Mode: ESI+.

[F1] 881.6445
452.3165/100|450.2633/74|396.3486/65|205.0976/43|116.0706/27 [C5H10NO2+]|453.3221/25|188.0707/22|451.2668/21|485.3746/20|397.3520/14|452.2646/10 [C25H42NO2S2+]|454.3228/8|159.0913/8 [C10H11N2+]|486.3802/7|206.1022/5|398.3548/5
Call: Ion C48H94N2NaO6S2+, likely [2M+Na]+ of C24H47NO3S; structure open. Class: Carboxylic acids and derivatives. This ion alone may not settle the call. Confidence 0.90. Retention time: 9.4 min.

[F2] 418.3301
418.3304/100 [C26H44NO3+ precursor]|121.0645/89 [C8H9O+]|138.0914/13 [C8H12NO+]|122.0688/7|138.0520/7
Call: The ion is C26H44NO3+. Class: Phenols. Confidence 1.00. Retention time: 9.4 min.

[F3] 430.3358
150.0582/100 [C5H12NO2S+]|133.0315/69 [C5H9O2S+]|104.0526/56 [C4H10NS+]|382.3323/31 [C23H44NO3+ (CH4S lost)]|383.3361/9|336.3266/7 [C22H42NO+ (C2H6O2S lost)]|151.0608/6|102.0546/6 [C4H8NO2+]|134.0348/4|152.0543/4
Call: The ion is C24H48NO3S+. Class: Carboxylic acids and derivatives. Confidence 0.98. Retention time: 9.3 min.

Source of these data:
Instrument: maXis
Study design: Crude synthetic mixtures of N-acyl amides, made with fatty acids of different chain lengths and unsaturation, were analysed by LC-MS/MS. The spectra serve as reference standards for reverse metabolomics searches of public datasets. There is no biological comparison.
Run type: standard
Method: LC-MS/MS positive mode, maXis Q-ToF
Material: synthetic N-acyl amide mixture from C19:0 fatty acid
Dataset: Synthetic mixtures of acyl amides
MassIVE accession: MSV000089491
